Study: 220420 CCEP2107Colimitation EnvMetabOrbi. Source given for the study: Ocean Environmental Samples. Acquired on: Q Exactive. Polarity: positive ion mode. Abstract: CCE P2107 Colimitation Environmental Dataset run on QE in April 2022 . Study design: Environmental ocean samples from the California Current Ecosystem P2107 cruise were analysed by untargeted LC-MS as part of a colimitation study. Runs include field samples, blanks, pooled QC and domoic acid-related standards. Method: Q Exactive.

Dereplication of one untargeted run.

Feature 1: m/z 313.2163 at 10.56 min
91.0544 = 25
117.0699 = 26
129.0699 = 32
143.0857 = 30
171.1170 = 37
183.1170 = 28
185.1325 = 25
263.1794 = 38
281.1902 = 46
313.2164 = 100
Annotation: The ion is C21H29O2+. Confidence 1.00.
Fragment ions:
- 91.0544 = C7H7+
- 117.0699 = C9H9+
- 129.0699 = C10H9+
- 143.0857 = C11H11+
- 171.1170 = C13H15+
- 183.1170 = C14H15+
- 185.1325 = C14H17+
- 263.1794 = C20H23+ (loss of CH6O2)
- 281.1902 = C20H25O+ (loss of CH4O)
- 313.2164 = precursor

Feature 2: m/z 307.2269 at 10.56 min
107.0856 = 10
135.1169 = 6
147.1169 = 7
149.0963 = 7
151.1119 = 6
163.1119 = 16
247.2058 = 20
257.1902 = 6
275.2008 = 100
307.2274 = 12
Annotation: Ion C19H31O3+, likely [M+H]+ of C19H30O3; structure open. Confidence 0.92.
Fragment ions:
- 107.0856 = C8H11+
- 135.1169 = C10H15+
- 147.1169 = C11H15+
- 149.0963 = C10H13O+
- 151.1119 = C10H15O+
- 163.1119 = C11H15O+
- 247.2058 = C17H27O+ (loss of C2H4O2)
- 257.1902 = C18H25O+ (loss of CH6O2)
- 275.2008 = C18H27O2+ (loss of CH4O)
- 307.2274 = precursor

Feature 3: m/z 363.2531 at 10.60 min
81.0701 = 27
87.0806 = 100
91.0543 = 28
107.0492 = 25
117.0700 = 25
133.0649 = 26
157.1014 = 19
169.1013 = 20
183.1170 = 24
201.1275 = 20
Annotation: The ion is C22H35O4+. Confidence 1.00.
Fragment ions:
- 81.0701 = C6H9+
- 87.0806 = C5H11O+
- 91.0543 = C7H7+
- 107.0492 = C7H7O+
- 117.0700 = C9H9+
- 133.0649 = C9H9O+
- 157.1014 = C12H13+
- 169.1013 = C13H13+
- 183.1170 = C14H15+
- 201.1275 = C14H17O+

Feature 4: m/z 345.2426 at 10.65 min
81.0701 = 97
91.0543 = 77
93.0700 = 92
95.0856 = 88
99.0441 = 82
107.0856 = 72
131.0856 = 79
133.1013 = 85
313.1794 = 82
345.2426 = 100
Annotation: The ion is C22H33O3+. Confidence 1.00.
Fragment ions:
- 81.0701 = C6H9+
- 91.0543 = C7H7+
- 93.0700 = C7H9+
- 95.0856 = C7H11+
- 99.0441 = C5H7O2+
- 107.0856 = C8H11+
- 131.0856 = C10H11+
- 133.1013 = C10H13+
- 345.2426 = precursor

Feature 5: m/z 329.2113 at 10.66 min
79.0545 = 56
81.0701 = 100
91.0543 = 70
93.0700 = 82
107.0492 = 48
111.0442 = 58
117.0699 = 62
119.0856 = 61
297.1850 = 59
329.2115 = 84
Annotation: The ion is C21H29O3+. Confidence 1.00.
Fragment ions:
- 79.0545 = C6H7+
- 81.0701 = C6H9+
- 91.0543 = C7H7+
- 93.0700 = C7H9+
- 107.0492 = C7H7O+
- 111.0442 = C6H7O2+
- 117.0699 = C9H9+
- 119.0856 = C9H11+
- 297.1850 = C20H25O2+ (loss of CH4O)
- 329.2115 = precursor

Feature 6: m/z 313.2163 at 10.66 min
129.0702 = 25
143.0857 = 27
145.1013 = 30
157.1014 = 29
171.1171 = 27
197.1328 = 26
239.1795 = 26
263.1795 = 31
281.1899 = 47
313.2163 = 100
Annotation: The ion is C21H29O2+. Confidence 1.00.
Fragment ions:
- 129.0702 = C10H9+
- 143.0857 = C11H11+
- 145.1013 = C11H13+
- 157.1014 = C12H13+
- 171.1171 = C13H15+
- 197.1328 = C15H17+
- 239.1795 = C18H23+ (loss of C3H6O2)
- 263.1795 = C20H23+ (loss of CH6O2)
- 281.1899 = C20H25O+ (loss of CH4O)
- 313.2163 = precursor

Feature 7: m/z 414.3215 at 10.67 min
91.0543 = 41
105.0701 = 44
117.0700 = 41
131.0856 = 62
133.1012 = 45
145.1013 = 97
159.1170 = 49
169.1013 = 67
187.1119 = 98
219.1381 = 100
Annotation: Ion formula probably C23H44NO5+. Confidence 0.69.
Fragment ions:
- 91.0543 = C7H7+
- 105.0701 = C8H9+
- 117.0700 = C9H9+
- 131.0856 = C10H11+
- 133.1012 = C10H13+
- 145.1013 = C11H13+
- 159.1170 = C12H15+
- 169.1013 = C13H13+
- 187.1119 = C13H15O+
- 219.1381 = C14H19O2+

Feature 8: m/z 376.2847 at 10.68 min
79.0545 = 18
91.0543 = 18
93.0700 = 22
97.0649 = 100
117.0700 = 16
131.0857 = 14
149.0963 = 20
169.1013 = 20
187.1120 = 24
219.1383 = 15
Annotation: The ion is C23H38NO3+. Confidence 0.99.
Fragment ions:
- 79.0545 = C6H7+
- 91.0543 = C7H7+
- 93.0700 = C7H9+
- 97.0649 = C6H9O+
- 117.0700 = C9H9+
- 131.0857 = C10H11+
- 149.0963 = C10H13O+
- 169.1013 = C13H13+
- 187.1120 = C13H15O+
- 219.1383 = C14H19O2+

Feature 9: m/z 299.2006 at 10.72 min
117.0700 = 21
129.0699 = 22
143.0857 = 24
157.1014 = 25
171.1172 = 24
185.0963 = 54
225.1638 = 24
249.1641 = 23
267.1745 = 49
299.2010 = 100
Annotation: The ion is C20H27O2+. Confidence 1.00.
Fragment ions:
- 117.0700 = C9H9+
- 129.0699 = C10H9+
- 143.0857 = C11H11+
- 157.1014 = C12H13+
- 171.1172 = C13H15+
- 185.0963 = C13H13O+
- 225.1638 = C17H21+ (loss of C3H6O2)
- 249.1641 = C19H21+ (loss of CH6O2)
- 267.1745 = C19H23O+ (loss of CH4O)
- 299.2010 = precursor

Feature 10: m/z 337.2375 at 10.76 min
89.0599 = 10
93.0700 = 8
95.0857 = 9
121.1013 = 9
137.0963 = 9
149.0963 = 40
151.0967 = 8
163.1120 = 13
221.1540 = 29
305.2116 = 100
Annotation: The ion is C20H33O4+. Confidence 1.00.
Fragment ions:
- 93.0700 = C7H9+
- 95.0857 = C7H11+
- 121.1013 = C9H13+
- 137.0963 = C9H13O+
- 149.0963 = C10H13O+
- 151.0967 = C6H15O4+
- 163.1120 = C11H15O+
- 221.1540 = C14H21O2+
- 305.2116 = C19H29O3+ (loss of CH4O)

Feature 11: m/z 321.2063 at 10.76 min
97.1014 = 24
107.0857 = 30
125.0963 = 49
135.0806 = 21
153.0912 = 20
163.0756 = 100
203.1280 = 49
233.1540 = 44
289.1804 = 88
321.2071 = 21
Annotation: The ion is C19H29O4+. Confidence 1.00.
Fragment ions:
- 97.1014 = C7H13+
- 107.0857 = C8H11+
- 125.0963 = C8H13O+
- 135.0806 = C9H11O+
- 153.0912 = C9H13O2+
- 163.0756 = C10H11O2+
- 203.1280 = C10H19O4+
- 233.1540 = C15H21O2+ (loss of C4H8O2)
- 289.1804 = C18H25O3+ (loss of CH4O)
- 321.2071 = precursor

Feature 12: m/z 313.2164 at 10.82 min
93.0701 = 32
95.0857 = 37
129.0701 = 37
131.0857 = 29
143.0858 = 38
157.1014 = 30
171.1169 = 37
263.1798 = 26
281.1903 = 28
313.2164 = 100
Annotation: The ion is C21H29O2+. Confidence 1.00.
Fragment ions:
- 93.0701 = C7H9+
- 95.0857 = C7H11+
- 129.0701 = C10H9+
- 131.0857 = C10H11+
- 143.0858 = C11H11+
- 157.1014 = C12H13+
- 171.1169 = C13H15+
- 263.1798 = C20H23+ (loss of CH6O2)
- 281.1903 = C20H25O+ (loss of CH4O)
- 313.2164 = precursor

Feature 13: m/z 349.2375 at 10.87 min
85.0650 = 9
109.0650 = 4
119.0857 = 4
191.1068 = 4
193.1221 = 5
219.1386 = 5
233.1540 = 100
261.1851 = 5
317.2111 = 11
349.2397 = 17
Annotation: The ion is C21H33O4+. Confidence 1.00.
Fragment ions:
- 85.0650 = C5H9O+
- 119.0857 = C9H11+
- 193.1221 = C12H17O2+
- 219.1386 = C14H19O2+
- 233.1540 = C15H21O2+
- 261.1851 = C17H25O2+ (loss of C4H8O2)
- 317.2111 = C20H29O3+ (loss of CH4O)
- 349.2397 = precursor

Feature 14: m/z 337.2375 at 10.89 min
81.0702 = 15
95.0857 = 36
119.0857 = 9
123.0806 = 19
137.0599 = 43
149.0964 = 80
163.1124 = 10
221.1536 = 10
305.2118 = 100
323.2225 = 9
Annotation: The ion is C20H33O4+. Confidence 1.00.
Fragment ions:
- 81.0702 = C6H9+
- 95.0857 = C7H11+
- 119.0857 = C9H11+
- 123.0806 = C8H11O+
- 137.0599 = C8H9O2+
- 149.0964 = C10H13O+
- 163.1124 = C11H15O+
- 221.1536 = C14H21O2+
- 305.2118 = C19H29O3+ (loss of CH4O)
- 323.2225 = C19H31O4+ (loss of CH2)

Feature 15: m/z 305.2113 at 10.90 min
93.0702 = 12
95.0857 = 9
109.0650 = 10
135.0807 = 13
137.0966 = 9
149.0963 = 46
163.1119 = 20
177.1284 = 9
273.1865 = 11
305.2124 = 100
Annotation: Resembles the [M+H-H2O]+ spectrum of FA 18:3;O (m/z 277.2162); the precursor differs by +CO. 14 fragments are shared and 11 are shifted. That gives C19H29O3+. The link is tentative. May be an in-source fragment of 14.
Fragment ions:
- 93.0702 = C7H9+
- 95.0857 = C7H11+
- 109.0650 = C7H9O+
- 135.0807 = C9H11O+
- 137.0966 = C9H13O+
- 149.0963 = C10H13O+
- 163.1119 = C11H15O+
- 177.1284 = C12H17O+
- 305.2124 = precursor

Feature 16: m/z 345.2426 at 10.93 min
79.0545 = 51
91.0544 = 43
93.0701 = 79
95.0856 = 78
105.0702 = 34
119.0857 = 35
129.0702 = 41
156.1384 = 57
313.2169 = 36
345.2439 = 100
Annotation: The ion is C22H33O3+. Confidence 1.00.
Fragment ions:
- 79.0545 = C6H7+
- 91.0544 = C7H7+
- 93.0701 = C7H9+
- 95.0856 = C7H11+
- 105.0702 = C8H9+
- 119.0857 = C9H11+
- 129.0702 = C10H9+
- 313.2169 = C21H29O2+ (loss of CH4O)
- 345.2439 = precursor

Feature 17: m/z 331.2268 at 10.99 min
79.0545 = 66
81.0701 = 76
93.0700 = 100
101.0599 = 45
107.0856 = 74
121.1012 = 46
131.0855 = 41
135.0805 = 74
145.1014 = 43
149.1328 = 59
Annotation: The ion is C21H31O3+. Confidence 1.00.
Fragment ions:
- 79.0545 = C6H7+
- 81.0701 = C6H9+
- 93.0700 = C7H9+
- 101.0599 = C5H9O2+
- 107.0856 = C8H11+
- 121.1012 = C9H13+
- 131.0855 = C10H11+
- 135.0805 = C9H11O+
- 145.1014 = C11H13+
- 149.1328 = C11H17+

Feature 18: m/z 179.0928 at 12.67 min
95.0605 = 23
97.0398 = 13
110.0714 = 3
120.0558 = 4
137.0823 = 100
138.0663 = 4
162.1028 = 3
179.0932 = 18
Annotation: The ion is C8H11N4O+. Confidence 0.96.
Fragment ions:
- 95.0605 = C5H7N2+ (loss of C3H4N2O)
- 97.0398 = C4H5N2O+ (loss of C4H6N2)
- 137.0823 = C6H9N4+ (loss of C2H2O)
- 138.0663 = C6H8N3O+ (loss of C2H3N)
- 179.0932 = precursor

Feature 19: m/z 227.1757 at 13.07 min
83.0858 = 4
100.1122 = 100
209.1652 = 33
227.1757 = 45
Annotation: The ion is C12H23N2O2+. Confidence 1.00.
Fragment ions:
- 100.1122 = C6H14N+
- 209.1652 = C12H21N2O+ (loss of H2O)
- 227.1757 = precursor

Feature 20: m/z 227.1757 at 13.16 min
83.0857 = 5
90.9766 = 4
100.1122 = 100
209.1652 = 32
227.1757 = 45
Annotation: The ion is C12H23N2O2+. Confidence 1.00.
Fragment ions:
- 83.0857 = C6H11+
- 100.1122 = C6H14N+
- 209.1652 = C12H21N2O+ (loss of H2O)
- 227.1757 = precursor

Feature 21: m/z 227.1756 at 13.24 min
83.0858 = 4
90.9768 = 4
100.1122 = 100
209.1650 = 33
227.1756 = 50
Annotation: The ion is C12H23N2O2+. Confidence 1.00.
Fragment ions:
- 83.0858 = C6H11+
- 100.1122 = C6H14N+
- 209.1650 = C12H21N2O+ (loss of H2O)
- 227.1756 = precursor

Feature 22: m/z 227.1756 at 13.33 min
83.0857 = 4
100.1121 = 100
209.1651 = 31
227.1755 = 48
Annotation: The ion is C12H23N2O2+. Confidence 1.00.
Fragment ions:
- 83.0857 = C6H11+
- 100.1121 = C6H14N+
- 209.1651 = C12H21N2O+ (loss of H2O)
- 227.1755 = precursor

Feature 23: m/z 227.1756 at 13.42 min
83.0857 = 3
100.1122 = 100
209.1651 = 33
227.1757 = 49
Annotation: The ion is C12H23N2O2+. Confidence 1.00.
Fragment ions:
- 100.1122 = C6H14N+
- 209.1651 = C12H21N2O+ (loss of H2O)
- 227.1757 = precursor

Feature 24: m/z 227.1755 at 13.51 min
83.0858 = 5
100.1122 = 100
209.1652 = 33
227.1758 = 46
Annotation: The ion is C12H23N2O2+. Confidence 1.00.
Fragment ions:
- 83.0858 = C6H11+
- 100.1122 = C6H14N+
- 209.1652 = C12H21N2O+ (loss of H2O)
- 227.1758 = precursor

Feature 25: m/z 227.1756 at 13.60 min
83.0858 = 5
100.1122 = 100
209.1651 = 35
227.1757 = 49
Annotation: The ion is C12H23N2O2+. Confidence 1.00.
Fragment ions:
- 83.0858 = C6H11+
- 100.1122 = C6H14N+
- 209.1651 = C12H21N2O+ (loss of H2O)
- 227.1757 = precursor

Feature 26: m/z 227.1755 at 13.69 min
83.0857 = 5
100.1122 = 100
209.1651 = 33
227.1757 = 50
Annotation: The ion is C12H23N2O2+. Confidence 1.00.
Fragment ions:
- 83.0857 = C6H11+
- 100.1122 = C6H14N+
- 209.1651 = C12H21N2O+ (loss of H2O)
- 227.1757 = precursor

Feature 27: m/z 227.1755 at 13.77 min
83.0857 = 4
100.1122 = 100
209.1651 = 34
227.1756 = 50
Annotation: The ion is C12H23N2O2+. Confidence 1.00.
Fragment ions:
- 83.0857 = C6H11+
- 100.1122 = C6H14N+
- 209.1651 = C12H21N2O+ (loss of H2O)
- 227.1756 = precursor

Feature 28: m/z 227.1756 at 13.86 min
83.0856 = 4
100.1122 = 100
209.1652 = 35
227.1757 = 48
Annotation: The ion is C12H23N2O2+. Confidence 1.00.
Fragment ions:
- 83.0856 = C6H11+
- 100.1122 = C6H14N+
- 209.1652 = C12H21N2O+ (loss of H2O)
- 227.1757 = precursor

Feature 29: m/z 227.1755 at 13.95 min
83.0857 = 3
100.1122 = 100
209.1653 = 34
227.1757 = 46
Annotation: The ion is C12H23N2O2+. Confidence 1.00.
Fragment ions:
- 100.1122 = C6H14N+
- 209.1653 = C12H21N2O+ (loss of H2O)
- 227.1757 = precursor

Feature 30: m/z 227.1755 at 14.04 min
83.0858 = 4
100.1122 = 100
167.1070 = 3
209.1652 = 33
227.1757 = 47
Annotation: The ion is C12H23N2O2+. Confidence 1.00.
Fragment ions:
- 83.0858 = C6H11+
- 100.1122 = C6H14N+
- 209.1652 = C12H21N2O+ (loss of H2O)
- 227.1757 = precursor
